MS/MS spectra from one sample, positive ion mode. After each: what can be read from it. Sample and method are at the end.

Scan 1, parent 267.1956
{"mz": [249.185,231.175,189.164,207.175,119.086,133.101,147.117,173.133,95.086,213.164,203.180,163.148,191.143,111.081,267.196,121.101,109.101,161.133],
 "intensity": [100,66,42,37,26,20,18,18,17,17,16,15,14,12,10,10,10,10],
 "assignment": ["C16H25O2+ (loss of H2O)","C16H23O+ (loss of 2 H2O)","C14H21+ (loss of C2H6O3)","C14H23O+ (loss of C2H4O2)","C9H11+","C10H13+","C11H15+","C13H17+ (loss of C3H10O3)","C7H11+","C16H21+ (loss of 3 H2O)","C15H23+ (loss of CH2O2 + H2O)","C12H19+","","C7H11O+","precursor","C9H13+","C8H13+","C12H17+"]}
Result: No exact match. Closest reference: 12,15-dihydroxy-7-methyl-8-oxabicyclo[11.3.0]hexadeca-2,10-dien-9-one, CC1CCCC=CC2CC(O)CC2C(O)C=CC(=O)O1 ([M+H-H2O]+ 263.1642), shifted by +4.0313 (+H4). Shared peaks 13, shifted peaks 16. That gives C16H27O3+. Treat the relationship as a lead only. tR 8.3 min.

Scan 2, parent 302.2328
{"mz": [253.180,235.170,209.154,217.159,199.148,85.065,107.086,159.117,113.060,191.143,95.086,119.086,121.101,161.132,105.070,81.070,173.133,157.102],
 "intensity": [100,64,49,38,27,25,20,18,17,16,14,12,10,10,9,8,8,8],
 "assignment": ["C15H25O3+ (loss of CH7NO)","C15H23O2+ (loss of CH9NO2)","C13H21O2+ (loss of C3H11NO2)","C15H21O+ (loss of CH11NO3)","C15H19+","C5H9O+","C8H11+","C12H15+","C6H9O2+","C13H19O+","C7H11+","C9H11+","C9H13+","C12H17+","C8H9+","C6H9+","C13H17+","C12H13+"]}
Result: Composition C16H32NO4+; not identified further. Estimated probability 0.99. tR 8.3 min.

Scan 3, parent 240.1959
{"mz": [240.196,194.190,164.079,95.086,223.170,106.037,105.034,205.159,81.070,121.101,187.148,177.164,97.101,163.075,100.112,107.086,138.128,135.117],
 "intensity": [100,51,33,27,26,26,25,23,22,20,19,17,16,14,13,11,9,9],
 "assignment": ["precursor","C13H24N+ (loss of CH2O2)","","C7H11+","C14H23O2+ (loss of NH3)","","C7H5O+","C14H21O+ (loss of H2O + NH3)","C6H9+","C9H13+","C14H19+ (loss of 2 H2O + NH3)","C13H21+ (loss of CH5NO2)","C7H13+","","C6H14N+","C8H11+","C9H16N+","C10H15+"]}
Result: Composition C14H26NO2+; not identified further. Estimated probability 0.98. tR 8.2 min.

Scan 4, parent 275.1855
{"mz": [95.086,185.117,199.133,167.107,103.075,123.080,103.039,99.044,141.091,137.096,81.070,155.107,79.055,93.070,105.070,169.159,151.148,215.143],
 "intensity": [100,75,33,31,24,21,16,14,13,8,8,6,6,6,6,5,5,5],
 "assignment": ["C7H11+","C10H17O3+ (loss of C4H10O2)","C11H19O3+ (loss of C3H8O2)","","C5H11O2+","C8H11O+","C4H7O3+","C5H7O2+","C8H13O2+","C9H13O+","C6H9+","C9H15O2+","C6H7+","C7H9+","C8H9+","C11H21O+","C11H19+",""]}
Result: Composition C14H27O5+; not identified further. Estimated probability 0.99. tR 8.4 min.

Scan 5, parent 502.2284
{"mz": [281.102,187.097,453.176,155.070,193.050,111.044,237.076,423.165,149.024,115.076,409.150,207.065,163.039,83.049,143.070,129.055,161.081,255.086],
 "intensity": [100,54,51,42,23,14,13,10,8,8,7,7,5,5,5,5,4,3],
 "assignment": ["C14H17O6+","C9H15O4+","C22H29O10+ (loss of CH7NO)","C8H11O3+","C10H9O4+","C6H7O2+","C12H13O5+","C21H27O9+ (loss of C2H9NO2)","C8H5O3+","C6H11O2+","C20H25O9+ (loss of C3H11NO2)","C11H11O4+","C9H7O3+","C5H7O+","C7H11O3+","C6H9O3+","",""]}
Result: C23H36NO11+; most likely C23H32O11 as [M+NH4]+. No structure assigned. Likely class: Carboxylic acids and derivatives. Estimated probability 0.91. tR 8.1 min.

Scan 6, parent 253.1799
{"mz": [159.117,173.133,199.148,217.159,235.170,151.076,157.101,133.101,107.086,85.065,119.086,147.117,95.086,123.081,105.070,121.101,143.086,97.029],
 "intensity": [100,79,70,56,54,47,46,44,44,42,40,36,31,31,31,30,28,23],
 "assignment": ["C12H15+ (loss of C3H10O3)","C13H17+ (loss of C2H8O3)","C15H19+ (loss of 3 H2O)","C15H21O+ (loss of 2 H2O)","C15H23O2+ (loss of H2O)","C9H11O2+","C12H13+ (loss of C3H12O3)","C10H13+","C8H11+","C5H9O+","C9H11+","C11H15+","C7H11+","C8H11O+","C8H9+","C9H13+","","C5H5O2+"]}
Result: C15H25O3+; most likely C15H24O3 as [M+H]+. No structure assigned. Estimated probability 0.83. tR 8.2 min.

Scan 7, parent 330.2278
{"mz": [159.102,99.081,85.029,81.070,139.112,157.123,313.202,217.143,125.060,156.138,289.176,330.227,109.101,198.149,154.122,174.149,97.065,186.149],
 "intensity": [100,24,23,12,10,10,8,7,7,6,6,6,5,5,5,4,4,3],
 "assignment": ["C8H15O3+","C6H11O+","C4H5O2+","C6H9+","C9H15O+","C9H17O2+","C17H29O5+ (loss of NH3)","C11H21O4+","C7H9O2+","C9H18NO+","","precursor","C8H13+","C11H20NO2+","C9H16NO+","","",""]}
Result: Composition C17H32NO5+; not identified further. Estimated probability 1.00. tR 8.3 min.

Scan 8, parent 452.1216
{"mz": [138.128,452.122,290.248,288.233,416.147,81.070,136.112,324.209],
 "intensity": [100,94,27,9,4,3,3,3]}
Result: Unassigned. tR 8.2 min.

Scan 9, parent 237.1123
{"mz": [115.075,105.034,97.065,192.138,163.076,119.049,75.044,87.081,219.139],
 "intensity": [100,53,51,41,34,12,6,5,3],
 "assignment": ["C6H11O2+","C7H5O+","C6H9O+","","C10H11O2+ (loss of C3H6O2)","C8H7O+","C3H7O2+","C5H11O+",""]}
Result: C13H17O4+; most likely C13H16O4 as [M+H]+. No structure assigned. Likely class: Benzene and substituted derivatives. Estimated probability 0.98. tR 8.2 min.

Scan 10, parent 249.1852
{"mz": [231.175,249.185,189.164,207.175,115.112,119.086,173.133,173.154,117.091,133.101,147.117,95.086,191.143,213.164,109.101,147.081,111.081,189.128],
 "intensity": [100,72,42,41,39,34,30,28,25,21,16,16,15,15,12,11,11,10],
 "assignment": ["C16H23O+ (loss of H2O)","precursor","C14H21+ (loss of C2H4O2)","C14H23O+ (loss of C2H2O)","C7H15O+","C9H11+","C13H17+ (loss of C3H8O2)","C10H21O2+ (loss of C6H4)","C6H13O2+","C10H13+","C11H15+","C7H11+","C13H19O+ (loss of C3H6O)","C16H21+ (loss of 2 H2O)","C8H13+","C10H11O+","C7H11O+","C13H17O+ (loss of C3H8O)"]}
Result: Composition C16H25O2+; not identified further. Likely class: Prenol lipids. Estimated probability 1.00. tR 8.3 min.

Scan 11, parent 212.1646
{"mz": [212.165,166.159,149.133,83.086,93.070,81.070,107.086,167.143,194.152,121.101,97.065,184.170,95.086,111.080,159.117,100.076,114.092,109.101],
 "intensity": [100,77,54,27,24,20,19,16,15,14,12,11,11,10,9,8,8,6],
 "assignment": ["precursor","C11H20N+ (loss of CH2O2)","C11H17+ (loss of CH5NO2)","C6H11+","C7H9+","C6H9+","C8H11+","C11H19O+ (loss of CH3NO)","","C9H13+ (loss of C3H9NO2)","C6H9O+","C11H22NO+ (loss of CO)","C7H11+","C7H11O+","C12H15+ (loss of 2 H2O + NH3)","C5H10NO+","C6H12NO+ (loss of C6H10O)","C8H13+"]}
Result: Composition C12H22NO2+; not identified further. Estimated probability 1.00. tR 8.4 min.

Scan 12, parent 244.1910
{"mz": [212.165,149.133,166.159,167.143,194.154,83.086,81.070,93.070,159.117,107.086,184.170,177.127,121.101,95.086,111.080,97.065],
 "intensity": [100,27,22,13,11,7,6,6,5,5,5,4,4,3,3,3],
 "assignment": ["C12H22NO2+ (loss of CH4O)","C11H17+ (loss of C2H9NO3)","C11H20N+ (loss of C2H6O3)","C11H19O+ (loss of C2H7NO2)","C12H20NO+ (loss of CH6O2)","C6H11+","C6H9+","C7H9+","C12H15+ (loss of CH11NO3)","C8H11+","C11H22NO+ (loss of C2H4O2)","C12H17O+ (loss of CH9NO2)","","","",""]}
Result: Composition C13H26NO3+; not identified further. Likely class: Fatty Acyls. Estimated probability 1.00. tR 8.4 min.

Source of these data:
Source given for the study: environmental samples
MS platform: Q Exactive
Material: reef water dissolved organic matter
Setting: coral reef
Study: Moorea2021 Diel PearlJam Recharge
Repository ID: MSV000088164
